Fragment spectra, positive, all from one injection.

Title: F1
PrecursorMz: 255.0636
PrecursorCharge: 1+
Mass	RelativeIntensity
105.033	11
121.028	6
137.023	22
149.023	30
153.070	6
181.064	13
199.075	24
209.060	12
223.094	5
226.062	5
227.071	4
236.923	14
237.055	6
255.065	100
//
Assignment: Likely formula C15H10O4 ([M+H]+, ion C15H11O4+).
Annotated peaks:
  255.065 = C15H11O4+ precursor
  237.055 = C15H9O3+ (H2O lost)
  227.071 = C14H11O3+ (CO lost)
  209.060 = C14H9O2+ (CH2O2 lost)
  199.075 = C13H11O2+ (C2O2 lost)
  181.064 = C13H9O+ (C2H2O3 lost)
  153.070 = C12H9+
  149.023 = C8H5O3+
  137.023 = C7H5O3+
  121.028 = C7H5O2+
  105.033 = C7H5O+

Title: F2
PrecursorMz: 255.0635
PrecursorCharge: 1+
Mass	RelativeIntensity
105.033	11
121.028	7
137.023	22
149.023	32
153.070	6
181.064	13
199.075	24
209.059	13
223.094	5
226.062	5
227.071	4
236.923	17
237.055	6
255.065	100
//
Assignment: Likely formula C15H10O4 ([M+H]+, ion C15H11O4+).
Annotated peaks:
  255.065 = C15H11O4+ precursor
  237.055 = C15H9O3+ (H2O lost)
  227.071 = C14H11O3+ (CO lost)
  209.059 = C14H9O2+ (CH2O2 lost)
  199.075 = C13H11O2+ (C2O2 lost)
  181.064 = C13H9O+ (C2H2O3 lost)
  153.070 = C12H9+
  149.023 = C8H5O3+
  137.023 = C7H5O3+
  121.028 = C7H5O2+
  105.033 = C7H5O+

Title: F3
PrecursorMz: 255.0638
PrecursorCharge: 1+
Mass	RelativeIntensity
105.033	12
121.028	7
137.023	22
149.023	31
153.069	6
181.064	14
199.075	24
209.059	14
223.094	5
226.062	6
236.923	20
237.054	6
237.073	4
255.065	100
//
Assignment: The ion is C15H11O4+.
Annotated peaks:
  255.065 = C15H11O4+ precursor
  237.054 = C15H9O3+ (H2O lost)
  209.059 = C14H9O2+ (CH2O2 lost)
  199.075 = C13H11O2+ (C2O2 lost)
  181.064 = C13H9O+ (C2H2O3 lost)
  153.069 = C12H9+
  149.023 = C8H5O3+
  137.023 = C7H5O3+
  121.028 = C7H5O2+
  105.033 = C7H5O+

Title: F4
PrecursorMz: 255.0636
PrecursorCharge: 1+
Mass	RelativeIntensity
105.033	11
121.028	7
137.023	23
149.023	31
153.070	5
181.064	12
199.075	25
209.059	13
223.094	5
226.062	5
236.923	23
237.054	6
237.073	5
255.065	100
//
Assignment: Likely formula C15H10O4 ([M+H]+, ion C15H11O4+).
Annotated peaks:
  255.065 = C15H11O4+ precursor
  237.054 = C15H9O3+ (H2O lost)
  209.059 = C14H9O2+ (CH2O2 lost)
  199.075 = C13H11O2+ (C2O2 lost)
  181.064 = C13H9O+ (C2H2O3 lost)
  153.070 = C12H9+
  149.023 = C8H5O3+
  137.023 = C7H5O3+
  121.028 = C7H5O2+
  105.033 = C7H5O+

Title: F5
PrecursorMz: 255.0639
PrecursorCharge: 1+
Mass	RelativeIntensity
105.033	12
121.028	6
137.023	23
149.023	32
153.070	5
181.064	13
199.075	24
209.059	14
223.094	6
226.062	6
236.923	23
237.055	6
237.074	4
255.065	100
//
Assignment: Likely formula C15H10O4 ([M+H]+, ion C15H11O4+).
Annotated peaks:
  255.065 = C15H11O4+ precursor
  237.055 = C15H9O3+ (H2O lost)
  209.059 = C14H9O2+ (CH2O2 lost)
  199.075 = C13H11O2+ (C2O2 lost)
  181.064 = C13H9O+ (C2H2O3 lost)
  153.070 = C12H9+
  149.023 = C8H5O3+
  137.023 = C7H5O3+
  121.028 = C7H5O2+
  105.033 = C7H5O+

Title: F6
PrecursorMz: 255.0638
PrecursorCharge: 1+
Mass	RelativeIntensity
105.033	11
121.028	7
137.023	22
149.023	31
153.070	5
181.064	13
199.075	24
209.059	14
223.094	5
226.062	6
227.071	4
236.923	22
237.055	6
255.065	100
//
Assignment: Likely formula C15H10O4 ([M+H]+, ion C15H11O4+).
Annotated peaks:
  255.065 = C15H11O4+ precursor
  237.055 = C15H9O3+ (H2O lost)
  227.071 = C14H11O3+ (CO lost)
  209.059 = C14H9O2+ (CH2O2 lost)
  199.075 = C13H11O2+ (C2O2 lost)
  181.064 = C13H9O+ (C2H2O3 lost)
  153.070 = C12H9+
  149.023 = C8H5O3+
  137.023 = C7H5O3+
  121.028 = C7H5O2+
  105.033 = C7H5O+

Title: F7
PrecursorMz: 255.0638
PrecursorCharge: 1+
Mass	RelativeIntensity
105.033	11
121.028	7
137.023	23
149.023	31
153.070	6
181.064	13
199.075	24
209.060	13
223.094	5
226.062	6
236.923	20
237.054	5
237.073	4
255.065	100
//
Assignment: Likely formula C15H10O4 ([M+H]+, ion C15H11O4+).
Annotated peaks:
  255.065 = C15H11O4+ precursor
  237.054 = C15H9O3+ (H2O lost)
  209.060 = C14H9O2+ (CH2O2 lost)
  199.075 = C13H11O2+ (C2O2 lost)
  181.064 = C13H9O+ (C2H2O3 lost)
  153.070 = C12H9+
  149.023 = C8H5O3+
  137.023 = C7H5O3+
  121.028 = C7H5O2+
  105.033 = C7H5O+

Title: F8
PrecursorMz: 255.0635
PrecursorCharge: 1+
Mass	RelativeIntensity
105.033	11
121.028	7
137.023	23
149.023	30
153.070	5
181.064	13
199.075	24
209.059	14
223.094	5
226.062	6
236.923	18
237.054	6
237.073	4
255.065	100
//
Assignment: Likely formula C15H10O4 ([M+H]+, ion C15H11O4+).
Annotated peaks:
  255.065 = C15H11O4+ precursor
  237.054 = C15H9O3+ (H2O lost)
  209.059 = C14H9O2+ (CH2O2 lost)
  199.075 = C13H11O2+ (C2O2 lost)
  181.064 = C13H9O+ (C2H2O3 lost)
  153.070 = C12H9+
  149.023 = C8H5O3+
  137.023 = C7H5O3+
  121.028 = C7H5O2+
  105.033 = C7H5O+

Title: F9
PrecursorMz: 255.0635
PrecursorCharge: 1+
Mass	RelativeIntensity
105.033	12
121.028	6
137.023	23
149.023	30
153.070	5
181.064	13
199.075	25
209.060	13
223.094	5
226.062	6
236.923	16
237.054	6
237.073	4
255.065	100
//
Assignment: Likely formula C15H10O4 ([M+H]+, ion C15H11O4+).
Annotated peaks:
  255.065 = C15H11O4+ precursor
  237.054 = C15H9O3+ (H2O lost)
  209.060 = C14H9O2+ (CH2O2 lost)
  199.075 = C13H11O2+ (C2O2 lost)
  181.064 = C13H9O+ (C2H2O3 lost)
  153.070 = C12H9+
  149.023 = C8H5O3+
  137.023 = C7H5O3+
  121.028 = C7H5O2+
  105.033 = C7H5O+

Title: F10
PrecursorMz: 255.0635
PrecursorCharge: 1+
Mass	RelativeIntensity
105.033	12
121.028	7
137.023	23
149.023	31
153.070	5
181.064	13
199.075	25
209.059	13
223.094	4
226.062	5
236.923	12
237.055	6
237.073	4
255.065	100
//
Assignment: Likely formula C15H10O4 ([M+H]+, ion C15H11O4+).
Annotated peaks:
  255.065 = C15H11O4+ precursor
  237.055 = C15H9O3+ (H2O lost)
  209.059 = C14H9O2+ (CH2O2 lost)
  199.075 = C13H11O2+ (C2O2 lost)
  181.064 = C13H9O+ (C2H2O3 lost)
  153.070 = C12H9+
  149.023 = C8H5O3+
  137.023 = C7H5O3+
  121.028 = C7H5O2+
  105.033 = C7H5O+
Candidates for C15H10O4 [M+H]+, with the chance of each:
  3,7-dihydroxyflavone, O=c1c(O)c(-c2ccccc2)oc2cc(O)ccc12, p=25%
  4-hydroxy-7a-phenyl-1aH-oxireno[2,3-b]chromen-7-one, O=C1c2ccc(O)cc2OC2OC12c1ccccc1, p=5%
  5-hydroxy-2-phenylchromene-3,4-dione, O=C1C(=O)C(c2ccccc2)Oc2cccc(O)c21, p=4%
  3,5-dihydroxy-4-phenylchromen-2-one, O=c1oc2cccc(O)c2c(-c2ccccc2)c1O, p=3%
  something else, p=63%

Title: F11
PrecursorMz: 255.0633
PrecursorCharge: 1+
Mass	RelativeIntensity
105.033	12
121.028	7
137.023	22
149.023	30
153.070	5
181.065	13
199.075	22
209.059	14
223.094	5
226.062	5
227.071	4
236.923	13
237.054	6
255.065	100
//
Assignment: Likely formula C15H10O4 ([M+H]+, ion C15H11O4+).
Annotated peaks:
  255.065 = C15H11O4+ precursor
  237.054 = C15H9O3+ (H2O lost)
  227.071 = C14H11O3+ (CO lost)
  209.059 = C14H9O2+ (CH2O2 lost)
  199.075 = C13H11O2+ (C2O2 lost)
  181.065 = C13H9O+ (C2H2O3 lost)
  153.070 = C12H9+
  149.023 = C8H5O3+
  137.023 = C7H5O3+
  121.028 = C7H5O2+
  105.033 = C7H5O+

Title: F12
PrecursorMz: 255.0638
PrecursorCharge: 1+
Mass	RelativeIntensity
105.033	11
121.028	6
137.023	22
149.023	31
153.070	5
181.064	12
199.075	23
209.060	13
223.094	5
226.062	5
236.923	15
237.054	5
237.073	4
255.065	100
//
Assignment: Likely formula C15H10O4 ([M+H]+, ion C15H11O4+).
Annotated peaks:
  255.065 = C15H11O4+ precursor
  237.054 = C15H9O3+ (H2O lost)
  209.060 = C14H9O2+ (CH2O2 lost)
  199.075 = C13H11O2+ (C2O2 lost)
  181.064 = C13H9O+ (C2H2O3 lost)
  153.070 = C12H9+
  149.023 = C8H5O3+
  137.023 = C7H5O3+
  121.028 = C7H5O2+
  105.033 = C7H5O+

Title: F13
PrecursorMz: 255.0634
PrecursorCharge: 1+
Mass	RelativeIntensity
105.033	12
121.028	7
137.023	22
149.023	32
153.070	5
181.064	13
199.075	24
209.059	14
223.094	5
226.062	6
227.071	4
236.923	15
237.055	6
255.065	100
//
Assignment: Likely formula C15H10O4 ([M+H]+, ion C15H11O4+).
Annotated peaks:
  255.065 = C15H11O4+ precursor
  237.055 = C15H9O3+ (H2O lost)
  227.071 = C14H11O3+ (CO lost)
  209.059 = C14H9O2+ (CH2O2 lost)
  199.075 = C13H11O2+ (C2O2 lost)
  181.064 = C13H9O+ (C2H2O3 lost)
  153.070 = C12H9+
  149.023 = C8H5O3+
  137.023 = C7H5O3+
  121.028 = C7H5O2+
  105.033 = C7H5O+

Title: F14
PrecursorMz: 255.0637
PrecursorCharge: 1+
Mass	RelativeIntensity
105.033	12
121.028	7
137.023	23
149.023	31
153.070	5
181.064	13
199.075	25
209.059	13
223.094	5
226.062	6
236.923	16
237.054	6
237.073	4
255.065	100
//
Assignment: Likely formula C15H10O4 ([M+H]+, ion C15H11O4+).
Annotated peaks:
  255.065 = C15H11O4+ precursor
  237.054 = C15H9O3+ (H2O lost)
  209.059 = C14H9O2+ (CH2O2 lost)
  199.075 = C13H11O2+ (C2O2 lost)
  181.064 = C13H9O+ (C2H2O3 lost)
  153.070 = C12H9+
  149.023 = C8H5O3+
  137.023 = C7H5O3+
  121.028 = C7H5O2+
  105.033 = C7H5O+

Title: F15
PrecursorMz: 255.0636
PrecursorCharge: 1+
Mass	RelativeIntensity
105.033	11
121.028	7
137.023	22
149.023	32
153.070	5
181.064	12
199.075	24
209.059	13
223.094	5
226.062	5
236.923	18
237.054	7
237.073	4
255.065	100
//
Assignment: Likely formula C15H10O4 ([M+H]+, ion C15H11O4+).
Annotated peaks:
  255.065 = C15H11O4+ precursor
  237.054 = C15H9O3+ (H2O lost)
  209.059 = C14H9O2+ (CH2O2 lost)
  199.075 = C13H11O2+ (C2O2 lost)
  181.064 = C13H9O+ (C2H2O3 lost)
  153.070 = C12H9+
  149.023 = C8H5O3+
  137.023 = C7H5O3+
  121.028 = C7H5O2+
  105.033 = C7H5O+

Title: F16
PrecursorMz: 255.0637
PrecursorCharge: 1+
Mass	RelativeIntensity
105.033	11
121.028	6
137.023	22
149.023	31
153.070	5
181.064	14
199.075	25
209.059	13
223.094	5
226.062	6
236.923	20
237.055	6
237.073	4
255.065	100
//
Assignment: Likely formula C15H10O4 ([M+H]+, ion C15H11O4+).
Annotated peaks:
  255.065 = C15H11O4+ precursor
  237.055 = C15H9O3+ (H2O lost)
  209.059 = C14H9O2+ (CH2O2 lost)
  199.075 = C13H11O2+ (C2O2 lost)
  181.064 = C13H9O+ (C2H2O3 lost)
  153.070 = C12H9+
  149.023 = C8H5O3+
  137.023 = C7H5O3+
  121.028 = C7H5O2+
  105.033 = C7H5O+

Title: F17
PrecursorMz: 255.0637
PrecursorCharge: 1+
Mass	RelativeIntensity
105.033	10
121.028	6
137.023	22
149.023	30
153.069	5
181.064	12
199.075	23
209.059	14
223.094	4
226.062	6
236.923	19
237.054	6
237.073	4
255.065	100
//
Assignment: Likely formula C15H10O4 ([M+H]+, ion C15H11O4+).
Annotated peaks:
  255.065 = C15H11O4+ precursor
  237.054 = C15H9O3+ (H2O lost)
  209.059 = C14H9O2+ (CH2O2 lost)
  199.075 = C13H11O2+ (C2O2 lost)
  181.064 = C13H9O+ (C2H2O3 lost)
  153.069 = C12H9+
  149.023 = C8H5O3+
  137.023 = C7H5O3+
  121.028 = C7H5O2+
  105.033 = C7H5O+

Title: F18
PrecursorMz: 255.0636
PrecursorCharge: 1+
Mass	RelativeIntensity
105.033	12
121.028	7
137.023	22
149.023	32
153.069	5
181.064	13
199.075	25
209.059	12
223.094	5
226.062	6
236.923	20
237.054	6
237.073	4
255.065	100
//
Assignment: Likely formula C15H10O4 ([M+H]+, ion C15H11O4+).
Annotated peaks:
  255.065 = C15H11O4+ precursor
  237.054 = C15H9O3+ (H2O lost)
  209.059 = C14H9O2+ (CH2O2 lost)
  199.075 = C13H11O2+ (C2O2 lost)
  181.064 = C13H9O+ (C2H2O3 lost)
  153.069 = C12H9+
  149.023 = C8H5O3+
  137.023 = C7H5O3+
  121.028 = C7H5O2+
  105.033 = C7H5O+

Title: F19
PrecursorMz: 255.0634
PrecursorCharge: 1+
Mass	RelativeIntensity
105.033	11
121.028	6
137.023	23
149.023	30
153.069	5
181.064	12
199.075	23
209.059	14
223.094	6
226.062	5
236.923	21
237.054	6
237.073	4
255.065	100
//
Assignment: Likely formula C15H10O4 ([M+H]+, ion C15H11O4+).
Annotated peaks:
  255.065 = C15H11O4+ precursor
  237.054 = C15H9O3+ (H2O lost)
  209.059 = C14H9O2+ (CH2O2 lost)
  199.075 = C13H11O2+ (C2O2 lost)
  181.064 = C13H9O+ (C2H2O3 lost)
  153.069 = C12H9+
  149.023 = C8H5O3+
  137.023 = C7H5O3+
  121.028 = C7H5O2+
  105.033 = C7H5O+

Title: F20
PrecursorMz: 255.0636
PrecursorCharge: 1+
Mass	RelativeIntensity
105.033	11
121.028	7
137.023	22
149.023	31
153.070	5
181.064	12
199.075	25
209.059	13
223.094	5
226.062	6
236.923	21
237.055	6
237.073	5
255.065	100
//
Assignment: Likely formula C15H10O4 ([M+H]+, ion C15H11O4+).
Annotated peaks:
  255.065 = C15H11O4+ precursor
  237.055 = C15H9O3+ (H2O lost)
  209.059 = C14H9O2+ (CH2O2 lost)
  199.075 = C13H11O2+ (C2O2 lost)
  181.064 = C13H9O+ (C2H2O3 lost)
  153.070 = C12H9+
  149.023 = C8H5O3+
  137.023 = C7H5O3+
  121.028 = C7H5O2+
  105.033 = C7H5O+

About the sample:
Instrument: LTQ Orbitrap
Study design: Reference polyphenol standards (flavonoids) were analysed by direct infusion nanoESI with multi-stage MSn fragmentation to build spectral trees. The aim is compound differentiation and annotation, not a biological comparison.
Material: polyphenol standard compound
Run type: standard
Extract: 75% methanol with 0.1% formic acid
Title: MSn study of polyphenol standards
